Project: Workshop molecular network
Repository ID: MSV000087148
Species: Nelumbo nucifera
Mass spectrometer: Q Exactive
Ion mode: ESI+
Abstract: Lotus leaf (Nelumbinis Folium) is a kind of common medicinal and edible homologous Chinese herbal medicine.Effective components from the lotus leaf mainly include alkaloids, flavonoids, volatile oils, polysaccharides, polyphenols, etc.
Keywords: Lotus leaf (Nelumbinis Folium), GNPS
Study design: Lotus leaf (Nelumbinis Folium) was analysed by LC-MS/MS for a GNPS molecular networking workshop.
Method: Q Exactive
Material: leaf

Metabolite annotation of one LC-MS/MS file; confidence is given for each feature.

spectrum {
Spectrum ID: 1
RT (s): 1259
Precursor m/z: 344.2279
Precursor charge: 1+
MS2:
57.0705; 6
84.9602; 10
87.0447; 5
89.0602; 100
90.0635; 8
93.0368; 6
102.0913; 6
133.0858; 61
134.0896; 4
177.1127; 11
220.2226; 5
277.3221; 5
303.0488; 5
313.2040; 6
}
heptaethylene glycol, OCCOCCOCCOCCOCCOCCOCCO; C14H30O8, [M+NH4]+. No standard was run. Likely class: Organooxygen compounds.
Annotated peaks: 177.1127 C8H17O4+ (loss of C6H17NO4); 133.0858 C6H13O3+; 89.0602 C4H9O2+; 87.0447 C4H7O2+; 57.0705 C4H9+
Possible structures for C14H30O8 [M+NH4]+ (probability): heptaethylene glycol, OCCOCCOCCOCCOCCOCCOCCO: 92%; other: 8%

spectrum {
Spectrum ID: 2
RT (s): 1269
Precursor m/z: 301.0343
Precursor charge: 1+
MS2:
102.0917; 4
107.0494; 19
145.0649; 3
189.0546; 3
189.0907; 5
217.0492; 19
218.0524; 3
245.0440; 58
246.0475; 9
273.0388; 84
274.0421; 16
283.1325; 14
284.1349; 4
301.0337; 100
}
The ion is C15H9O7+.
Annotated peaks: 301.0337 precursor; 273.0388 C14H9O6+ (loss of CO); 245.0440 C13H9O5+ (loss of C2O2); 217.0492 C12H9O4+ (loss of C3O3)
Possible structures for C15H8O7 [M+H]+ (probability): O=C1C=CC(c2oc3cc(O)cc(O)c3c(=O)c2O)=CC1=O: 14%; Demethylwedelolactone, O=c1oc2cc(O)cc(O)c2c2oc3cc(O)c(O)cc3c12: 4%; other: 82%

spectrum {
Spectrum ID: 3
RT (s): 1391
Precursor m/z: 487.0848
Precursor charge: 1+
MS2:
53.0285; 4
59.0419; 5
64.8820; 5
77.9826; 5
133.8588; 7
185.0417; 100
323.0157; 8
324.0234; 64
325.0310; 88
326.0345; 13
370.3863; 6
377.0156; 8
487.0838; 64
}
[M+Na]+ of C21H20O12: Hyperoside, O=c1c(OC2OC(CO)C(O)C(O)C2O)c(-c2ccc(O)c(O)c2)oc2cc(O)cc(O)c12, or an isomer much like it. Likely class: Flavonoids.
Annotated peaks: 487.0838 precursor; 324.0234 C15H9NaO7+•; 323.0157 C15H8NaO7+ (loss of C6H12O5); 185.0417 C6H10NaO5+
Possible structures for C21H20O12 [M+Na]+ (probability): Hyperoside, O=c1c(OC2OC(CO)C(O)C(O)C2O)c(-c2ccc(O)c(O)c2)oc2cc(O)cc(O)c12: 50%; Isoquercitroside, O=c1c(OC2OC(C(O)CO)C(O)C2O)c(-c2ccc(O)c(O)c2)oc2cc(O)cc(O)c12: 8%; other: 42%

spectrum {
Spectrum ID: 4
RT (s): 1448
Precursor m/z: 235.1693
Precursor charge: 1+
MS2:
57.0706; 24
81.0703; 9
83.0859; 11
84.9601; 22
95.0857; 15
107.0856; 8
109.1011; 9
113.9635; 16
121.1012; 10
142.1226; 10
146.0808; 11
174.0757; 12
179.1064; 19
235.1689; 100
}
The ion is C15H23O2+.
Annotated peaks: 235.1689 precursor; 179.1064 C11H15O2+ (loss of C4H8); 121.1012 C9H13+ (loss of C6H10O2); 109.1011 C8H13+ (loss of C7H10O2); 107.0856 C8H11+ (loss of C7H12O2); 95.0857 C7H11+ (loss of C8H12O2); 83.0859 C6H11+ (loss of C9H12O2); 81.0703 C6H9+ (loss of C9H14O2); 57.0706 C4H9+ (loss of C11H14O2)

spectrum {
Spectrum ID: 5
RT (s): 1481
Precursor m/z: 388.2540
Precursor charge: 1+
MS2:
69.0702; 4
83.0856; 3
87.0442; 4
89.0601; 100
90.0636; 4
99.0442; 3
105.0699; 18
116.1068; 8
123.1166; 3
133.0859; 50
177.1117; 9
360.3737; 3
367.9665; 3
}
[M+NH4]+ of C16H34O9: Octaethylene glycol, OCCOCCOCCOCCOCCOCCOCCOCCO, or an isomer much like it. Likely class: Organooxygen compounds.
Annotated peaks: 177.1117 C8H17O4+; 133.0859 C6H13O3+; 105.0699 C8H9+; 89.0601 C4H9O2+; 87.0442 C4H7O2+
Possible structures for C16H34O9 [M+NH4]+ (probability): Octaethylene glycol, OCCOCCOCCOCCOCCOCCOCCOCCO: 44%; other: 56%

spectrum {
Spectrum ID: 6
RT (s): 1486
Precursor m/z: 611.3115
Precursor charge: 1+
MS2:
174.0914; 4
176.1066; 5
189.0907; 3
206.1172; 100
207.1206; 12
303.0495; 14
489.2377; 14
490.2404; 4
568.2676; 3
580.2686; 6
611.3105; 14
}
Ion C37H43N2O6+, likely [M+H]+ of C37H42N2O6; structure open. Likely class: Isoquinolines and derivatives.
Annotated peaks: 611.3105 precursor; 580.2686 C36H38NO6+ (loss of CH5N); 489.2377 C29H33N2O5+ (loss of C8H10O); 206.1172 C12H16NO2+; 176.1066 C11H14NO+
Possible structures for C37H42N2O6 [M+H]+ (probability): Liensinine, COc1cc2c(cc1OC)C(Cc1ccc(O)c(Oc3cc4c(cc3OC)CCN(C)C4Cc3ccc(O)cc3)c1)N(C)CC2: 30%; other: 70%

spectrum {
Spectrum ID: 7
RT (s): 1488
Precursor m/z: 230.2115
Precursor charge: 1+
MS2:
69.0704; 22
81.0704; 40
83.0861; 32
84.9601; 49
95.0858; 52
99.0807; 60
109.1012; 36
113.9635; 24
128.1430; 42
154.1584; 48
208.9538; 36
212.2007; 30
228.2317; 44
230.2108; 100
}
The ion is C13H28NO2+.
Annotated peaks: 230.2108 precursor; 212.2007 C13H26NO+ (loss of H2O); 154.1584 C10H20N+ (loss of C3H8O2); 109.1012 C8H13+ (loss of C5H15NO2); 99.0807 C6H11O+ (loss of C7H17NO); 95.0858 C7H11+ (loss of C6H17NO2); 83.0861 C6H11+ (loss of C7H17NO2); 81.0704 C6H9+ (loss of C7H19NO2); 69.0704 C5H9+ (loss of C8H19NO2)

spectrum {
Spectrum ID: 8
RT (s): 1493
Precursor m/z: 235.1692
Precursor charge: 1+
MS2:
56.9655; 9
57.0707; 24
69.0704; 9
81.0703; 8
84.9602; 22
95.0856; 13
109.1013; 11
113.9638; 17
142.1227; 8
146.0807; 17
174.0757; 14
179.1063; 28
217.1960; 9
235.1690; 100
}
The ion is C15H23O2+.
Annotated peaks: 235.1690 precursor; 179.1063 C11H15O2+ (loss of C4H8); 109.1013 C8H13+ (loss of C7H10O2); 95.0856 C7H11+ (loss of C8H12O2); 81.0703 C6H9+ (loss of C9H14O2); 69.0704 C5H9+ (loss of C10H14O2); 57.0707 C4H9+ (loss of C11H14O2)

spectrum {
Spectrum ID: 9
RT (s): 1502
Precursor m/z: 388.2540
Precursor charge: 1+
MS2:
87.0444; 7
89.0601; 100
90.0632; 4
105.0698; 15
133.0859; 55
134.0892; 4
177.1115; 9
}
[M+NH4]+ of C16H34O9: Octaethylene glycol, OCCOCCOCCOCCOCCOCCOCCOCCO, or an isomer much like it. Likely class: Organooxygen compounds.
Annotated peaks: 177.1115 C8H17O4+; 133.0859 C6H13O3+; 105.0698 C8H9+; 89.0601 C4H9O2+; 87.0444 C4H7O2+
Possible structures for C16H34O9 [M+NH4]+ (probability): Octaethylene glycol, OCCOCCOCCOCCOCCOCCOCCOCCO: 45%; other: 55%

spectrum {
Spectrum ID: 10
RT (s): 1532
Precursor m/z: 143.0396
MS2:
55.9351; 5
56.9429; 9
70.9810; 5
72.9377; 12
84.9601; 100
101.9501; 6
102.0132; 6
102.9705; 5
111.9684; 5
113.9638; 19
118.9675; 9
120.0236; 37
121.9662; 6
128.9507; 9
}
Unassigned.

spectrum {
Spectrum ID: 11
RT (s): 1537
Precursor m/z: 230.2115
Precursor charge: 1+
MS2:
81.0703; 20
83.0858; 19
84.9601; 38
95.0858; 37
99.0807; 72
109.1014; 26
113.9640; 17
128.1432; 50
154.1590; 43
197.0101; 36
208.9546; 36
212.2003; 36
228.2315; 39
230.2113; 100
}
The ion is C13H28NO2+.
Annotated peaks: 230.2113 precursor; 212.2003 C13H26NO+ (loss of H2O); 154.1590 C10H20N+ (loss of C3H8O2); 109.1014 C8H13+ (loss of C5H15NO2); 99.0807 C6H11O+ (loss of C7H17NO); 95.0858 C7H11+ (loss of C6H17NO2); 83.0858 C6H11+ (loss of C7H17NO2); 81.0703 C6H9+ (loss of C7H19NO2)

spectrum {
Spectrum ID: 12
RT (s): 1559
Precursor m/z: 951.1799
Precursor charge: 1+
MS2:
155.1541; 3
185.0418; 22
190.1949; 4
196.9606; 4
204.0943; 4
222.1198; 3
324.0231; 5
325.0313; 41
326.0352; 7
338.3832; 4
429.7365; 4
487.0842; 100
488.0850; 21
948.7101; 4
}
The ion is C42H40NaO24+. Likely class: Flavonoids.
Annotated peaks: 487.0842 C21H20NaO12+; 325.0313 C15H10NaO7+; 185.0418 C6H10NaO5+

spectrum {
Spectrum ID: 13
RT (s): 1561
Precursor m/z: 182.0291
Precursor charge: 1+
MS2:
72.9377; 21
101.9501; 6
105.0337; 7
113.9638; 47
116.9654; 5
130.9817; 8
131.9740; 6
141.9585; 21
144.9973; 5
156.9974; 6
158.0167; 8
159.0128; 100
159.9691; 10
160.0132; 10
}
Not annotated.

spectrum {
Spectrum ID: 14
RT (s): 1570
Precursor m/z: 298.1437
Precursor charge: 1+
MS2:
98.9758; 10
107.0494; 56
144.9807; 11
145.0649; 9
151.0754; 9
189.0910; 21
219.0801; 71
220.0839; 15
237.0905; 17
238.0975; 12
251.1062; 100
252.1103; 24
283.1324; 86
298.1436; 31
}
The ion is C18H20NO3+.
Annotated peaks: 298.1436 precursor; 251.1062 C17H15O2+ (loss of CH5NO); 237.0905 C16H13O2+ (loss of C2H7NO); 219.0801 C16H11O+ (loss of C2H9NO2); 189.0910 C12H13O2+ (loss of C6H7NO); 151.0754 C9H11O2+ (loss of C9H9NO); 145.0649 C10H9O+ (loss of C8H11NO2); 107.0494 C7H7O+ (loss of C11H13NO2)

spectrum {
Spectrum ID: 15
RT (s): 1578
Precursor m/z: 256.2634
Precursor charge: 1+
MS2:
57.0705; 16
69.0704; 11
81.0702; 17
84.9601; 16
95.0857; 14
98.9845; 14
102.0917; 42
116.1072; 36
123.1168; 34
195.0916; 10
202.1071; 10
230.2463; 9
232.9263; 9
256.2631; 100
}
The ion is C16H34NO+.
Annotated peaks: 256.2631 precursor; 123.1168 C9H15+ (loss of C7H19NO); 116.1072 C6H14NO+ (loss of C10H20); 102.0917 C5H12NO+ (loss of C11H22); 95.0857 C7H11+ (loss of C9H23NO); 81.0702 C6H9+ (loss of C10H25NO); 69.0704 C5H9+ (loss of C11H25NO); 57.0705 C4H9+ (loss of C12H25NO)

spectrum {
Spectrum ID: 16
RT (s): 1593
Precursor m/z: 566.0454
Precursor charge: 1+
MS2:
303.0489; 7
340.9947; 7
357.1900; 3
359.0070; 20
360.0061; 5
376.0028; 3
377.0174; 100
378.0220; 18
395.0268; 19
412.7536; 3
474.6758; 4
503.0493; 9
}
Unknown.

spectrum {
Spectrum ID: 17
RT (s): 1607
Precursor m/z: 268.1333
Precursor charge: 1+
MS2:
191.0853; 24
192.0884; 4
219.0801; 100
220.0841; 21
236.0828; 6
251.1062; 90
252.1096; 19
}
Level 2: 1-methoxy-5,6,6a,7-tetrahydro-4H-dibenzo[de,g]quinolin-2-ol | C17H17NO2 | [M+H]+ | C1Cc2cc(O)c(OC)c3c2C(Cc2ccccc2-3)N1.
Annotated peaks: 251.1062 C17H15O2+ (loss of NH3); 219.0801 C16H11O+ (loss of CH7NO); 191.0853 C15H11+ (loss of C2H7NO2)

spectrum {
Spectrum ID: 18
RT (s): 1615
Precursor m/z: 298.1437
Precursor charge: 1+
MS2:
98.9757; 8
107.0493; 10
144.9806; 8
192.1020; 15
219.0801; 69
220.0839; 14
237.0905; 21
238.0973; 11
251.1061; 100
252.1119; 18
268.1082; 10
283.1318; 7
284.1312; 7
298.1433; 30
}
Ion C18H20NO3+, likely [M+H]+ of C18H19NO3; structure open.
Annotated peaks: 298.1433 precursor; 251.1061 C17H15O2+ (loss of CH5NO); 237.0905 C16H13O2+ (loss of C2H7NO); 219.0801 C16H11O+ (loss of C2H9NO2); 192.1020 C11H14NO2+ (loss of C7H6O); 107.0493 C7H7O+ (loss of C11H13NO2)

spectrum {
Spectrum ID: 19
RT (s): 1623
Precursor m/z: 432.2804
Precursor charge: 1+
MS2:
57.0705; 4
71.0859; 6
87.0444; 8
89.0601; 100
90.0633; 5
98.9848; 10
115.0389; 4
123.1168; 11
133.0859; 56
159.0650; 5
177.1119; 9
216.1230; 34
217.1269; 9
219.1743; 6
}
The ion is C18H42NO10+. Likely class: Organooxygen compounds.
Annotated peaks: 219.1743 C15H23O+; 216.1230 C10H18NO4+; 177.1119 C8H17O4+; 159.0650 C7H11O4+; 133.0859 C6H13O3+; 123.1168 C9H15+; 115.0389 C5H7O3+; 89.0601 C4H9O2+; 87.0444 C4H7O2+; 71.0859 C5H11+; 57.0705 C4H9+

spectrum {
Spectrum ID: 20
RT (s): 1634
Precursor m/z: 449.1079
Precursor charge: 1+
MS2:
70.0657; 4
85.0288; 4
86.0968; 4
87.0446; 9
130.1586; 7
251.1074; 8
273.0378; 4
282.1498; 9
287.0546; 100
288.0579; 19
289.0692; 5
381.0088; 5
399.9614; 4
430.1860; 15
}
The ion is C21H21O11+. Likely class: Flavonoids.
Annotated peaks: 287.0546 C15H11O6+ (loss of C6H10O5); 251.1074 C17H15O2+ (loss of C4H6O9); 87.0446 C4H7O2+; 85.0288 C4H5O2+
